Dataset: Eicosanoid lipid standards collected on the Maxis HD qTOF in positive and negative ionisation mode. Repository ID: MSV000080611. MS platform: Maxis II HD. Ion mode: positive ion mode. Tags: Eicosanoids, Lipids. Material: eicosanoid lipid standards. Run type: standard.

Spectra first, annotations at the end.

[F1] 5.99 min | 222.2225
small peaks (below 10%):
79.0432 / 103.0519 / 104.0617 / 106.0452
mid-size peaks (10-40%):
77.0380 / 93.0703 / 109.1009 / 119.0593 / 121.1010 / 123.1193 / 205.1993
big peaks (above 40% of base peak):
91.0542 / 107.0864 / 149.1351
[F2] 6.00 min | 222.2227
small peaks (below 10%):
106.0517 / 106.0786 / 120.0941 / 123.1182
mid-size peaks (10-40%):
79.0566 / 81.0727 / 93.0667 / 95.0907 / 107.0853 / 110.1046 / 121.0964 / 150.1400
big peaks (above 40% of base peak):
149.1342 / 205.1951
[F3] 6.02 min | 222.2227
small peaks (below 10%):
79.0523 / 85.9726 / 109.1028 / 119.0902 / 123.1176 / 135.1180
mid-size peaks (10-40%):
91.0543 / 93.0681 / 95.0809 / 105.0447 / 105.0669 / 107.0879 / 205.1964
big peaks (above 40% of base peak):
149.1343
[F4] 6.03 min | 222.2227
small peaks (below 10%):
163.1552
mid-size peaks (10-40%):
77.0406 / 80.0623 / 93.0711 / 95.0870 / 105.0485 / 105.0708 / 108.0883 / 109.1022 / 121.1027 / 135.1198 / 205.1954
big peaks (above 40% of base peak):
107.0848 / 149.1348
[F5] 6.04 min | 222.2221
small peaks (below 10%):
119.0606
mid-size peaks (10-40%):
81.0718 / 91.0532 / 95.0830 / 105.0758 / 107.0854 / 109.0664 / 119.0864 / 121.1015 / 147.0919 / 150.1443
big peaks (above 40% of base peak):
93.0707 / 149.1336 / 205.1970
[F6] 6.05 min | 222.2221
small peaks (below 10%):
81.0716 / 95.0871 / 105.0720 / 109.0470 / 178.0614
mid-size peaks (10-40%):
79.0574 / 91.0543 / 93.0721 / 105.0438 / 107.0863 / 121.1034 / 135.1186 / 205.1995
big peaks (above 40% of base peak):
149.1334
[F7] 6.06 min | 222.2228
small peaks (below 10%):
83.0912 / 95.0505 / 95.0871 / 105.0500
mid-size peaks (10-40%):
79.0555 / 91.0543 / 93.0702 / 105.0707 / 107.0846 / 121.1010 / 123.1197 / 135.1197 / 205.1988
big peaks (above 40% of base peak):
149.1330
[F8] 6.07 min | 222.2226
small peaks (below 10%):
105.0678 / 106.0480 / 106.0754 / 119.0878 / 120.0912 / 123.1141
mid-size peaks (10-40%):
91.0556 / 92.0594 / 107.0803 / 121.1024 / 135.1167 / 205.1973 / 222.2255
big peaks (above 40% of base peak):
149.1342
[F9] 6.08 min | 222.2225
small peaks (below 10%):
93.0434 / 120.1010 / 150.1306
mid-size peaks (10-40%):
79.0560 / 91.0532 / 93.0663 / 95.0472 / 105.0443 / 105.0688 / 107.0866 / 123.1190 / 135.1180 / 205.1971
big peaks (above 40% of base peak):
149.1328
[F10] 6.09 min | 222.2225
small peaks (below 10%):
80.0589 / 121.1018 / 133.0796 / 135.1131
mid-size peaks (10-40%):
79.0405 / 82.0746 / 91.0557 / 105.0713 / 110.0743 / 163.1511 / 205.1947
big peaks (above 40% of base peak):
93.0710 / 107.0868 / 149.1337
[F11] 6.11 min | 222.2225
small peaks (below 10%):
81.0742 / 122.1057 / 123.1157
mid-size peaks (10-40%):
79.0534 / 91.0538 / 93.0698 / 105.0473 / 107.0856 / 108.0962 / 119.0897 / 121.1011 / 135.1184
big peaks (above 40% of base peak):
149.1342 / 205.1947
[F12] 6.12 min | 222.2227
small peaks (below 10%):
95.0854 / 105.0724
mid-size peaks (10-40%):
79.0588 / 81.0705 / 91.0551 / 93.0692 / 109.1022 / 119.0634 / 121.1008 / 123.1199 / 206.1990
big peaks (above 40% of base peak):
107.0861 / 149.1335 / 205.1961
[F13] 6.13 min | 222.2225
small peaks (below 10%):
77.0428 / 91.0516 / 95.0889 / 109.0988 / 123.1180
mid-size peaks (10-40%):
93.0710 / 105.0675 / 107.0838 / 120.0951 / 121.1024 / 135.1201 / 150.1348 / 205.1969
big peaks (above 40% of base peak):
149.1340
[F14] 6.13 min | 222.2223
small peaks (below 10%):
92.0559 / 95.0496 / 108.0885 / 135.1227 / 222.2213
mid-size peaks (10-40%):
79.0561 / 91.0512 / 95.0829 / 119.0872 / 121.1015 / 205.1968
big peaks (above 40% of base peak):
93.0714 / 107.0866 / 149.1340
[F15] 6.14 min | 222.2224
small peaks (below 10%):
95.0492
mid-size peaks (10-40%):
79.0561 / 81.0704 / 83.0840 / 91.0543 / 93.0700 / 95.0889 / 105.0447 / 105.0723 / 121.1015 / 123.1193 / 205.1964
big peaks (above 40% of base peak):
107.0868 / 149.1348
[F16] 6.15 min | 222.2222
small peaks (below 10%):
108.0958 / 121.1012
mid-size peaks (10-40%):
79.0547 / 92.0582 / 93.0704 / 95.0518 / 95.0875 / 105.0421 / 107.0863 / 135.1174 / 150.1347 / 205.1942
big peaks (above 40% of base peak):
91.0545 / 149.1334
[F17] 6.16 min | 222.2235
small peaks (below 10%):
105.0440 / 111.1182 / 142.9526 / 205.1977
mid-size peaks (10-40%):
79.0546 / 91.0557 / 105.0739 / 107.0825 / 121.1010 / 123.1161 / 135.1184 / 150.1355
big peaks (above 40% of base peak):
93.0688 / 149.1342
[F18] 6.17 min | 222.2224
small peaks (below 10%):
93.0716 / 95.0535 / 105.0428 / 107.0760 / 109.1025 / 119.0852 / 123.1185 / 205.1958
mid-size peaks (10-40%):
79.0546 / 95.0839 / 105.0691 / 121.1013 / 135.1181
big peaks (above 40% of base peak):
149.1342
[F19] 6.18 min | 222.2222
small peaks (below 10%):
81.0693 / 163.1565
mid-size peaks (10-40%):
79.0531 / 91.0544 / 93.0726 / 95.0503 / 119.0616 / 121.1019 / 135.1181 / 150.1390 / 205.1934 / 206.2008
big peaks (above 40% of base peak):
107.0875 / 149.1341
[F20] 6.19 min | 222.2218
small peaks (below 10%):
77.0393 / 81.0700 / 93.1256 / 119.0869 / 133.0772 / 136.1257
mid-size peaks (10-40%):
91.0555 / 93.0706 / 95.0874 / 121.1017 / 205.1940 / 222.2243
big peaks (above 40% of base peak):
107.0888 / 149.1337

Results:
F1 (222.2225): Ion formula C15H28N+; adduct and structure open.
Assigned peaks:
  m/z 77.0380 C6H5+ (loss of C9H23N)
  m/z 91.0542 C7H7+ (loss of C8H21N)
  m/z 93.0703 C7H9+ (loss of C8H19N)
  m/z 107.0864 C8H11+ (loss of C7H17N)
  m/z 109.1009 C8H13+ (loss of C7H15N)
  m/z 121.1010 C9H13+ (loss of C6H15N)
  m/z 123.1193 C9H15+ (loss of C6H13N)
  m/z 149.1351 C11H17+ (loss of C4H11N)
F2 (222.2227): Ion formula C15H28N+; adduct and structure open.
Assigned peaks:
  m/z 107.0853 C8H11+ (loss of C7H17N)
  m/z 123.1182 C9H15+ (loss of C6H13N)
  m/z 149.1342 C11H17+ (loss of C4H11N)
  m/z 205.1951 C15H25+ (loss of NH3)
F3 (222.2227): Ion formula C15H28N+; adduct and structure open.
Assigned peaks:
  m/z 91.0543 C7H7+ (loss of C8H21N)
  m/z 107.0879 C8H11+ (loss of C7H17N)
  m/z 109.1028 C8H13+ (loss of C7H15N)
  m/z 123.1176 C9H15+ (loss of C6H13N)
  m/z 135.1180 C10H15+ (loss of C5H13N)
  m/z 149.1343 C11H17+ (loss of C4H11N)
  m/z 205.1964 C15H25+ (loss of NH3)
F4 (222.2227): Ion formula C15H28N+; adduct and structure open.
Assigned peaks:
  m/z 77.0406 C6H5+ (loss of C9H23N)
  m/z 93.0711 C7H9+ (loss of C8H19N)
  m/z 95.0870 C7H11+ (loss of C8H17N)
  m/z 105.0708 C8H9+ (loss of C7H19N)
  m/z 107.0848 C8H11+ (loss of C7H17N)
  m/z 109.1022 C8H13+ (loss of C7H15N)
  m/z 121.1027 C9H13+ (loss of C6H15N)
  m/z 149.1348 C11H17+ (loss of C4H11N)
  m/z 205.1954 C15H25+ (loss of NH3)
F5 (222.2221): Ion formula C15H28N+; adduct and structure open.
Assigned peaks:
  m/z 81.0718 C6H9+ (loss of C9H19N)
  m/z 91.0532 C7H7+ (loss of C8H21N)
  m/z 93.0707 C7H9+ (loss of C8H19N)
  m/z 107.0854 C8H11+ (loss of C7H17N)
  m/z 119.0864 C9H11+ (loss of C6H17N)
  m/z 121.1015 C9H13+ (loss of C6H15N)
  m/z 149.1336 C11H17+ (loss of C4H11N)
  m/z 205.1970 C15H25+ (loss of NH3)
F6 (222.2221): Ion formula C15H28N+; adduct and structure open.
Assigned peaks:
  m/z 81.0716 C6H9+ (loss of C9H19N)
  m/z 91.0543 C7H7+ (loss of C8H21N)
  m/z 93.0721 C7H9+ (loss of C8H19N)
  m/z 95.0871 C7H11+ (loss of C8H17N)
  m/z 105.0720 C8H9+ (loss of C7H19N)
  m/z 107.0863 C8H11+ (loss of C7H17N)
  m/z 121.1034 C9H13+ (loss of C6H15N)
  m/z 135.1186 C10H15+ (loss of C5H13N)
  m/z 149.1334 C11H17+ (loss of C4H11N)
F7 (222.2228): Ion formula C15H28N+; adduct and structure open.
Assigned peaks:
  m/z 79.0555 C6H7+ (loss of C9H21N)
  m/z 91.0543 C7H7+ (loss of C8H21N)
  m/z 93.0702 C7H9+ (loss of C8H19N)
  m/z 95.0871 C7H11+ (loss of C8H17N)
  m/z 105.0707 C8H9+ (loss of C7H19N)
  m/z 107.0846 C8H11+ (loss of C7H17N)
  m/z 121.1010 C9H13+ (loss of C6H15N)
  m/z 149.1330 C11H17+ (loss of C4H11N)
F8 (222.2226): Ion formula C15H28N+; adduct and structure open.
Assigned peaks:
  m/z 91.0556 C7H7+ (loss of C8H21N)
  m/z 119.0878 C9H11+ (loss of C6H17N)
  m/z 121.1024 C9H13+ (loss of C6H15N)
  m/z 135.1167 C10H15+ (loss of C5H13N)
  m/z 149.1342 C11H17+ (loss of C4H11N)
  m/z 205.1973 C15H25+ (loss of NH3)
  m/z 222.2255 C15H28N+ (precursor)
F9 (222.2225): Ion formula C15H28N+; adduct and structure open.
Assigned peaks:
  m/z 79.0560 C6H7+ (loss of C9H21N)
  m/z 91.0532 C7H7+ (loss of C8H21N)
  m/z 107.0866 C8H11+ (loss of C7H17N)
  m/z 123.1190 C9H15+ (loss of C6H13N)
  m/z 135.1180 C10H15+ (loss of C5H13N)
  m/z 149.1328 C11H17+ (loss of C4H11N)
  m/z 205.1971 C15H25+ (loss of NH3)
F10 (222.2225): Ion formula C15H28N+; adduct and structure open.
Assigned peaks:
  m/z 91.0557 C7H7+ (loss of C8H21N)
  m/z 93.0710 C7H9+ (loss of C8H19N)
  m/z 105.0713 C8H9+ (loss of C7H19N)
  m/z 107.0868 C8H11+ (loss of C7H17N)
  m/z 121.1018 C9H13+ (loss of C6H15N)
  m/z 149.1337 C11H17+ (loss of C4H11N)
  m/z 205.1947 C15H25+ (loss of NH3)
F11 (222.2225): Ion formula C15H28N+; adduct and structure open.
Assigned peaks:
  m/z 79.0534 C6H7+ (loss of C9H21N)
  m/z 91.0538 C7H7+ (loss of C8H21N)
  m/z 93.0698 C7H9+ (loss of C8H19N)
  m/z 107.0856 C8H11+ (loss of C7H17N)
  m/z 121.1011 C9H13+ (loss of C6H15N)
  m/z 135.1184 C10H15+ (loss of C5H13N)
  m/z 149.1342 C11H17+ (loss of C4H11N)
  m/z 205.1947 C15H25+ (loss of NH3)
F12 (222.2227): Ion formula C15H28N+; adduct and structure open.
Assigned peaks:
  m/z 81.0705 C6H9+ (loss of C9H19N)
  m/z 91.0551 C7H7+ (loss of C8H21N)
  m/z 93.0692 C7H9+ (loss of C8H19N)
  m/z 95.0854 C7H11+ (loss of C8H17N)
  m/z 107.0861 C8H11+ (loss of C7H17N)
  m/z 109.1022 C8H13+ (loss of C7H15N)
  m/z 121.1008 C9H13+ (loss of C6H15N)
  m/z 149.1335 C11H17+ (loss of C4H11N)
  m/z 205.1961 C15H25+ (loss of NH3)
F13 (222.2225): Ion formula C15H28N+; adduct and structure open.
Assigned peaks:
  m/z 93.0710 C7H9+ (loss of C8H19N)
  m/z 121.1024 C9H13+ (loss of C6H15N)
  m/z 123.1180 C9H15+ (loss of C6H13N)
  m/z 149.1340 C11H17+ (loss of C4H11N)
  m/z 205.1969 C15H25+ (loss of NH3)
F14 (222.2223): Ion formula C15H28N+; adduct and structure open.
Assigned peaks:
  m/z 79.0561 C6H7+ (loss of C9H21N)
  m/z 93.0714 C7H9+ (loss of C8H19N)
  m/z 107.0866 C8H11+ (loss of C7H17N)
  m/z 119.0872 C9H11+ (loss of C6H17N)
  m/z 121.1015 C9H13+ (loss of C6H15N)
  m/z 149.1340 C11H17+ (loss of C4H11N)
  m/z 205.1968 C15H25+ (loss of NH3)
  m/z 222.2213 C15H28N+ (precursor)
F15 (222.2224): Ion formula C15H28N+; adduct and structure open.
Assigned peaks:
  m/z 79.0561 C6H7+ (loss of C9H21N)
  m/z 81.0704 C6H9+ (loss of C9H19N)
  m/z 91.0543 C7H7+ (loss of C8H21N)
  m/z 93.0700 C7H9+ (loss of C8H19N)
  m/z 107.0868 C8H11+ (loss of C7H17N)
  m/z 121.1015 C9H13+ (loss of C6H15N)
  m/z 149.1348 C11H17+ (loss of C4H11N)
  m/z 205.1964 C15H25+ (loss of NH3)
F16 (222.2222): Ion formula C15H28N+; adduct and structure open.
Assigned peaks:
  m/z 79.0547 C6H7+ (loss of C9H21N)
  m/z 91.0545 C7H7+ (loss of C8H21N)
  m/z 93.0704 C7H9+ (loss of C8H19N)
  m/z 95.0875 C7H11+ (loss of C8H17N)
  m/z 107.0863 C8H11+ (loss of C7H17N)
  m/z 121.1012 C9H13+ (loss of C6H15N)
  m/z 135.1174 C10H15+ (loss of C5H13N)
  m/z 149.1334 C11H17+ (loss of C4H11N)
F17 (222.2235): Ion formula C15H28N+; adduct and structure open.
Assigned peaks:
  m/z 79.0546 C6H7+ (loss of C9H21N)
  m/z 91.0557 C7H7+ (loss of C8H21N)
  m/z 93.0688 C7H9+ (loss of C8H19N)
  m/z 111.1182 C8H15+ (loss of C7H13N)
  m/z 121.1010 C9H13+ (loss of C6H15N)
  m/z 123.1161 C9H15+ (loss of C6H13N)
  m/z 135.1184 C10H15+ (loss of C5H13N)
  m/z 149.1342 C11H17+ (loss of C4H11N)
  m/z 205.1977 C15H25+ (loss of NH3)
F18 (222.2224): Ion formula C15H28N+; adduct and structure open.
Assigned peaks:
  m/z 79.0546 C6H7+ (loss of C9H21N)
  m/z 93.0716 C7H9+ (loss of C8H19N)
  m/z 105.0691 C8H9+ (loss of C7H19N)
  m/z 109.1025 C8H13+ (loss of C7H15N)
  m/z 119.0852 C9H11+ (loss of C6H17N)
  m/z 121.1013 C9H13+ (loss of C6H15N)
  m/z 123.1185 C9H15+ (loss of C6H13N)
  m/z 135.1181 C10H15+ (loss of C5H13N)
  m/z 149.1342 C11H17+ (loss of C4H11N)
  m/z 205.1958 C15H25+ (loss of NH3)
F19 (222.2222): Ion formula C15H28N+; adduct and structure open.
Assigned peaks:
  m/z 79.0531 C6H7+ (loss of C9H21N)
  m/z 81.0693 C6H9+ (loss of C9H19N)
  m/z 91.0544 C7H7+ (loss of C8H21N)
  m/z 107.0875 C8H11+ (loss of C7H17N)
  m/z 121.1019 C9H13+ (loss of C6H15N)
  m/z 135.1181 C10H15+ (loss of C5H13N)
  m/z 149.1341 C11H17+ (loss of C4H11N)
F20 (222.2218): Ion formula C15H28N+; adduct and structure open.
Assigned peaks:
  m/z 77.0393 C6H5+ (loss of C9H23N)
  m/z 81.0700 C6H9+ (loss of C9H19N)
  m/z 91.0555 C7H7+ (loss of C8H21N)
  m/z 93.0706 C7H9+ (loss of C8H19N)
  m/z 95.0874 C7H11+ (loss of C8H17N)
  m/z 119.0869 C9H11+ (loss of C6H17N)
  m/z 121.1017 C9H13+ (loss of C6H15N)
  m/z 149.1337 C11H17+ (loss of C4H11N)
  m/z 222.2243 C15H28N+ (precursor)
